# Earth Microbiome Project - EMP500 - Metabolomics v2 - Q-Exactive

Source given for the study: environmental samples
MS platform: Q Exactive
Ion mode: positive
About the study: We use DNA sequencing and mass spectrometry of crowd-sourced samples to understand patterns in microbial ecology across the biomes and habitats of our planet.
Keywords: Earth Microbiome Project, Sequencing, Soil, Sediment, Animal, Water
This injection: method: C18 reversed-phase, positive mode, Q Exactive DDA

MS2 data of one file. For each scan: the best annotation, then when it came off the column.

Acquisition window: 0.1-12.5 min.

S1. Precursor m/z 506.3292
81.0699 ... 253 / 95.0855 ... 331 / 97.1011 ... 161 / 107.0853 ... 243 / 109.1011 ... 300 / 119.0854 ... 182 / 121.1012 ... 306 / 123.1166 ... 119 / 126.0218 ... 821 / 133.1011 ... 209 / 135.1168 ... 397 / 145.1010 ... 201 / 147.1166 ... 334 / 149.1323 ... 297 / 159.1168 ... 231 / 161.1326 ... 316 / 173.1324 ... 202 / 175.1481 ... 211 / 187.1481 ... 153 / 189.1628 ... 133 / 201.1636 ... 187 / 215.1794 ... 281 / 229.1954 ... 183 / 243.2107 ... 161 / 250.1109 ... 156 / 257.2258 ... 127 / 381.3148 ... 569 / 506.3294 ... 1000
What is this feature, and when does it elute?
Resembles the [M+H-2H2O]+ spectrum of (((7a,12b)-7,12-dihydroxy-24-oxocholan-24-yl)amino)ethanesulfonic acid (CC(CCC(=O)NCCS(=O)(=O)O)C1CCC2C3C(O)CC4CCCCC4(C)C3CC(O)C12C, m/z 464.2829); the precursor differs by +C3H6. Ion formula C29H48NO4S+. The formula is firmer than the structure. Retention time: 5.3 min.
Fragment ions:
  506.3294 C29H48NO4S+ (precursor)
  381.3148 C27H41O+
  257.2258 C19H29+
  250.1109 C10H20NO4S+
  243.2107 C18H27+
  229.1954 C17H25+
  215.1794 C16H23+
  201.1636 C15H21+
  189.1628 C14H21+
  187.1481 C14H19+
  175.1481 C13H19+
  173.1324 C13H17+
  161.1326 C12H17+
  159.1168 C12H15+
  149.1323 C11H17+
  147.1166 C11H15+
  145.1010 C11H13+
  126.0218 C2H8NO3S+
  123.1166 C9H15+
  119.0854 C9H11+
  109.1011 C8H13+
  107.0853 C8H11+
  97.1011 C7H13+
  95.0855 C7H11+
  81.0699 C6H9+

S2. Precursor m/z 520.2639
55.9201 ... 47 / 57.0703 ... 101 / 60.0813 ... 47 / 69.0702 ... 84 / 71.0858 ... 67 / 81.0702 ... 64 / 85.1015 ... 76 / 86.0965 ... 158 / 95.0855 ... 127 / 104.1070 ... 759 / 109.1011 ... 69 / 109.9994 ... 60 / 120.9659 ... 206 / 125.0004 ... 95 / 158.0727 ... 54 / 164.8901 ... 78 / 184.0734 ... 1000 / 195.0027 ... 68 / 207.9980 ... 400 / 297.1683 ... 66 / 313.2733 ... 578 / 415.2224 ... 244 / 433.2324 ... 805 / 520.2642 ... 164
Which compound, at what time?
Composition C22H44NNaO9P+; not identified further. Confidence 0.91. Retention time: 6.1 min.
Fragment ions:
  520.2642 C22H44NNaO9P+ (precursor)
  433.2324 C19H39NaO7P+ (loss of C3H5NO2)
  415.2224 C19H37NaO6P+
  313.2733 C19H37O3+
  207.9980 C3H8NNaO6P+
  195.0027 C3H9NaO6P+
  109.1011 C8H13+
  104.1070 C5H14NO+
  95.0855 C7H11+
  86.0965 C5H12N+
  85.1015 C6H13+
  81.0702 C6H9+
  71.0858 C5H11+
  69.0702 C5H9+
  60.0813 C3H10N+
  57.0703 C4H9+

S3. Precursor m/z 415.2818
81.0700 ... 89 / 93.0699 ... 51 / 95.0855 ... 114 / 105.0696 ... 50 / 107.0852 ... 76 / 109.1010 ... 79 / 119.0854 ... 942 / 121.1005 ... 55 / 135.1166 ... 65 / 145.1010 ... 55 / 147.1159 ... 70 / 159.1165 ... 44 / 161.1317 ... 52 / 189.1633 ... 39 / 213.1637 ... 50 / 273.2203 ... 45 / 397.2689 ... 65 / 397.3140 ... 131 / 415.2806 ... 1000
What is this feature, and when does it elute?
Ion C24H40NaO4+, likely [M+Na]+ of C24H40O4; structure open. Likely class: Steroids and steroid derivatives. Confidence 0.96. Retention time: 5.4 min.
Fragment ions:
  415.2806 C24H40NaO4+ (precursor)
  273.2203 C19H29O+
  213.1637 C16H21+
  189.1633 C14H21+
  161.1317 C12H17+
  159.1165 C12H15+
  147.1159 C11H15+
  145.1010 C11H13+
  119.0854 C9H11+
  109.1010 C8H13+
  107.0852 C8H11+
  105.0696 C8H9+
  95.0855 C7H11+
  93.0699 C7H9+
  81.0700 C6H9+

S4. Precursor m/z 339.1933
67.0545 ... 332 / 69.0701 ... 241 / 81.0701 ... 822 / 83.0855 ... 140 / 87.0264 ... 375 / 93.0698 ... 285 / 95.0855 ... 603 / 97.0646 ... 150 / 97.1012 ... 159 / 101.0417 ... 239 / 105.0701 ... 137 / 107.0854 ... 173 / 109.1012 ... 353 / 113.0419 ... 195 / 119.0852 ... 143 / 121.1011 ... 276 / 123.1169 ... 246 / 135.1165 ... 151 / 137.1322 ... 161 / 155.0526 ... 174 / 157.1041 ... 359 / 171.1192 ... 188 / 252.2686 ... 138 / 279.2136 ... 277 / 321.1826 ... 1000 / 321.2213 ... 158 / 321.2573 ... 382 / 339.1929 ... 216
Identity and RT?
Composition C20H28NaO3+; not identified further. Confidence 0.92. Retention time: 6.0 min.
Fragment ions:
  339.1929 C20H28NaO3+ (precursor)
  321.1826 C20H26NaO2+ (loss of H2O)
  137.1322 C10H17+
  123.1169 C9H15+
  119.0852 C9H11+
  109.1012 C8H13+
  107.0854 C8H11+
  105.0701 C8H9+
  97.1012 C7H13+
  97.0646 C6H9O+
  95.0855 C7H11+
  93.0698 C7H9+
  83.0855 C6H11+
  81.0701 C6H9+
  69.0701 C5H9+
  67.0545 C5H7+

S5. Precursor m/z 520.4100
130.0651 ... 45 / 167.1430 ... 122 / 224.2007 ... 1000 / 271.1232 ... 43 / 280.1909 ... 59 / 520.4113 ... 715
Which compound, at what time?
Best formula C30H53N3O4 as [M+H]+; not identified further. Retention time: 5.2 min.
Fragment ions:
  520.4113 C30H54N3O4+ (precursor)
  280.1909 C16H26NO3+
  224.2007 C14H26NO+
  167.1430 C11H19O+
  130.0651 C9H8N+

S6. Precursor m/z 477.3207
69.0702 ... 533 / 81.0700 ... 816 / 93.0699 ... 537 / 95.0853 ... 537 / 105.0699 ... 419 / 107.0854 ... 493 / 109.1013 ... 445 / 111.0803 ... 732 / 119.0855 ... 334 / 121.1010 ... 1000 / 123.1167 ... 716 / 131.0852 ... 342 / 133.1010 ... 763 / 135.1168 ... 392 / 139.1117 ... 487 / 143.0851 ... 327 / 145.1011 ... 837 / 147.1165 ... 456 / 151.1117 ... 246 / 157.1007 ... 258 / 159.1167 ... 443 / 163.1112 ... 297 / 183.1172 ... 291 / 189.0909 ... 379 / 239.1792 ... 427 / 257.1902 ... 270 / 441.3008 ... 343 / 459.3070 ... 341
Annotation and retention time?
Composition C28H45O6+; not identified further. Confidence 0.99. Retention time: 4.9 min.
Fragment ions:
  441.3008 C28H41O4+ (loss of 2 H2O)
  257.1902 C18H25O+
  239.1792 C18H23+
  189.0909 C12H13O2+
  183.1172 C14H15+
  163.1112 C11H15O+
  159.1167 C12H15+
  157.1007 C12H13+
  151.1117 C10H15O+
  147.1165 C11H15+
  145.1011 C11H13+
  143.0851 C11H11+
  139.1117 C9H15O+
  131.0852 C10H11+
  123.1167 C9H15+
  119.0855 C9H11+
  111.0803 C7H11O+
  109.1013 C8H13+
  107.0854 C8H11+
  105.0699 C8H9+
  95.0853 C7H11+
  93.0699 C7H9+
  81.0700 C6H9+
  69.0702 C5H9+

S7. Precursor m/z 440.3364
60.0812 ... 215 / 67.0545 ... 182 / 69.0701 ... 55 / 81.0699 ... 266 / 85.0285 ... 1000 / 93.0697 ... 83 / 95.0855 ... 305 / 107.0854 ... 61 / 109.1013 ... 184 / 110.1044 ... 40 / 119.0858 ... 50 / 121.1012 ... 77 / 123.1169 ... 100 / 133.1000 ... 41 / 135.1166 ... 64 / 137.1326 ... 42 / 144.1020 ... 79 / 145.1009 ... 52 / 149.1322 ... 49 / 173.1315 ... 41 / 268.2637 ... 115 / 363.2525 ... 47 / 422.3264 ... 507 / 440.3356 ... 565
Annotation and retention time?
Fragments are those of a acylcarnitine. Mass fits CAR 18:2;O, C25H45NO5, as [M+H]+. Retention time: 5.3 min.
Fragment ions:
  440.3356 C25H46NO5+ (precursor)
  422.3264 C25H44NO4+ (loss of H2O)
  363.2525 C22H35O4+ (loss of C3H11NO)
  268.2637 C17H34NO+
  173.1315 C13H17+
  149.1322 C11H17+
  145.1009 C11H13+
  144.1020 C7H14NO2+
  137.1326 C10H17+
  123.1169 C9H15+
  119.0858 C9H11+
  109.1013 C8H13+
  107.0854 C8H11+
  95.0855 C7H11+
  93.0697 C7H9+
  85.0285 C4H5O2+
  81.0699 C6H9+
  69.0701 C5H9+
  67.0545 C5H7+
  60.0812 C3H10N+

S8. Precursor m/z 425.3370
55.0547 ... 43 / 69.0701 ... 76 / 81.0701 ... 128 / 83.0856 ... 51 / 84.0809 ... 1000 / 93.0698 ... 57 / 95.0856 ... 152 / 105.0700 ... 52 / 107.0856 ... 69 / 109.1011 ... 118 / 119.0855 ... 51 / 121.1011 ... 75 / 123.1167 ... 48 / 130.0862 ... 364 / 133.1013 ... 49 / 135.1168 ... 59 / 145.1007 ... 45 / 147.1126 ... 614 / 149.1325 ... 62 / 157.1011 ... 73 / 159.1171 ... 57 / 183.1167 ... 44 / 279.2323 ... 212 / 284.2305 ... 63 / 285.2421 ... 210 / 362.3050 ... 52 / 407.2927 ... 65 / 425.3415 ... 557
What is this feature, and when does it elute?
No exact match. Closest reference: FA 18:3 amide of lysine ([M+H]+ 407.3268), shifted by +18.0106 (+H2O). Ion formula C24H45N2O4+. The formula is firmer than the structure. Retention time: 5.4 min.
Fragment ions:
  425.3415 C24H45N2O4+ (precursor)
  362.3050 C23H40NO2+ (loss of CH5NO2)
  279.2323 C18H31O2+
  159.1171 C12H15+
  149.1325 C11H17+
  147.1126 C6H15N2O2+
  145.1007 C11H13+
  130.0862 C6H12NO2+
  123.1167 C9H15+
  119.0855 C9H11+
  109.1011 C8H13+
  107.0856 C8H11+
  105.0700 C8H9+
  95.0856 C7H11+
  93.0698 C7H9+
  84.0809 C5H10N+
  81.0701 C6H9+

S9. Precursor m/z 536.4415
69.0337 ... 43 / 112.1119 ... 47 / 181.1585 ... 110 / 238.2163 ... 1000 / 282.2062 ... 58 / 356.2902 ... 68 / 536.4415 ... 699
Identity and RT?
Ion formula probably C31H58N3O4+. Confidence 0.87. Retention time: 5.5 min.
Fragment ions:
  536.4415 C31H58N3O4+ (precursor)
  356.2902 C19H38N3O3+
  282.2062 C16H28NO3+
  238.2163 C15H28NO+
  181.1585 C12H21O+
  112.1119 C7H14N+
  69.0337 C4H5O+

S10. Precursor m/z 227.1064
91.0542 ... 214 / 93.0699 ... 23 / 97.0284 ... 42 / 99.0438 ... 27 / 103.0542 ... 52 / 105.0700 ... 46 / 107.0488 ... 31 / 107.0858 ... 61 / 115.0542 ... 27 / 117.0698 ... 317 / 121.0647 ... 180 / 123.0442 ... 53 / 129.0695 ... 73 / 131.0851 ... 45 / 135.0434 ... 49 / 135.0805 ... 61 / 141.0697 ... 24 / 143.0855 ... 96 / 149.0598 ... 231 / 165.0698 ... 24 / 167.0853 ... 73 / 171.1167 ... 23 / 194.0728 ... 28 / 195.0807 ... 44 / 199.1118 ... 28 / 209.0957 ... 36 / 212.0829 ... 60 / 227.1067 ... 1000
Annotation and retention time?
Composition C15H15O2+; not identified further. Confidence 1.00. Retention time: 5.6 min.
Fragment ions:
  227.1067 C15H15O2+ (precursor)
  212.0829 C14H12O2+•
  209.0957 C15H13O+ (loss of H2O)
  199.1118 C14H15O+ (loss of CO)
  195.0807 C14H11O+ (loss of CH4O)
  171.1167 C13H15+ (loss of C2O2)
  167.0853 C13H11+ (loss of C2H4O2)
  165.0698 C13H9+ (loss of C2H6O2)
  149.0598 C9H9O2+ (loss of C6H6)
  143.0855 C11H11+ (loss of C4H4O2)
  141.0697 C11H9+ (loss of C4H6O2)
  135.0805 C9H11O+ (loss of C6H4O)
  135.0434 C8H7O2+ (loss of C7H8)
  131.0851 C10H11+ (loss of C5H4O2)
  129.0695 C10H9+ (loss of C5H6O2)
  123.0442 C7H7O2+
  121.0647 C8H9O+
  117.0698 C9H9+
  115.0542 C9H7+
  107.0858 C8H11+
  107.0488 C7H7O+
  105.0700 C8H9+
  103.0542 C8H7+
  99.0438 C5H7O2+
  97.0284 C5H5O2+
  93.0699 C7H9+
  91.0542 C7H7+

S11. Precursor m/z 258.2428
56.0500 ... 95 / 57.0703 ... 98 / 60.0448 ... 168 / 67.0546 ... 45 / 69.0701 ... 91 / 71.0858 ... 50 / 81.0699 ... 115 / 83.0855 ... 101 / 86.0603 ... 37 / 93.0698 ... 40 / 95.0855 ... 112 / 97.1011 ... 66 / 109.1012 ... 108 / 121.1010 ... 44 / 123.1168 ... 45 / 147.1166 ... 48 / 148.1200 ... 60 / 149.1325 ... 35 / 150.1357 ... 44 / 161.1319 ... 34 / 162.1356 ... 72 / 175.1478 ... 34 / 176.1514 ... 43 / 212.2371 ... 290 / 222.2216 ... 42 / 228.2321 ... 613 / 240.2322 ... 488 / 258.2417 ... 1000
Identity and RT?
Composition C15H32NO2+; not identified further. Confidence 1.00. Retention time: 5.3 min.
Fragment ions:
  258.2417 C15H32NO2+ (precursor)
  240.2322 C15H30NO+ (loss of H2O)
  228.2321 C14H30NO+ (loss of CH2O)
  222.2216 C15H28N+ (loss of 2 H2O)
  212.2371 C14H30N+ (loss of CH2O2)
  123.1168 C9H15+
  109.1012 C8H13+
  97.1011 C7H13+
  95.0855 C7H11+
  93.0698 C7H9+
  86.0603 C4H8NO+
  83.0855 C6H11+
  81.0699 C6H9+
  71.0858 C5H11+
  69.0701 C5H9+
  67.0546 C5H7+
  60.0448 C2H6NO+
  57.0703 C4H9+
  56.0500 C3H6N+

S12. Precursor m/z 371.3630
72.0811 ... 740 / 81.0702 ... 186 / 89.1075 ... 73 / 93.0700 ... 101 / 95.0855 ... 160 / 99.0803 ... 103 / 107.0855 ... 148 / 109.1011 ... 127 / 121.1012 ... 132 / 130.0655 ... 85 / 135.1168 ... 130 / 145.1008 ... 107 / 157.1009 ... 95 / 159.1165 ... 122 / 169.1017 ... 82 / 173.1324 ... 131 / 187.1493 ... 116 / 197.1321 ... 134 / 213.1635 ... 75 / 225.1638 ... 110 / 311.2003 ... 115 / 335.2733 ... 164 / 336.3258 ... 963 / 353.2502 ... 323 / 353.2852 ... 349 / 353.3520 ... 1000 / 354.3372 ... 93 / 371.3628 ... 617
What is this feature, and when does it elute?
Ion C22H47N2O2+, likely [M+H]+ of C22H46N2O2; structure open. Confidence 0.88. Retention time: 5.5 min.
Fragment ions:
  371.3628 C22H47N2O2+ (precursor)
  354.3372 C22H44NO2+ (loss of NH3)
  353.3520 C22H45N2O+ (loss of H2O)
  336.3258 C22H42NO+ (loss of H2O + NH3)
  173.1324 C13H17+
  159.1165 C12H15+
  145.1008 C11H13+
  109.1011 C8H13+
  107.0855 C8H11+
  99.0803 C6H11O+
  95.0855 C7H11+
  93.0700 C7H9+
  89.1075 C4H13N2+
  81.0702 C6H9+
  72.0811 C4H10N+
Structure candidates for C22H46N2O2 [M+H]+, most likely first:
  CCCCCCC(O)CCCCCCCCCCC(=O)NCCCCN (in silico) (12%)
  CCCCCCCCC(O)CCCCCCCCC(=O)NCCCCN (in silico) (4%)
  CCCCCCCCCC(O)CCCCCCCC(=O)NCCCCN (in silico) (3%)
  not listed (81%)
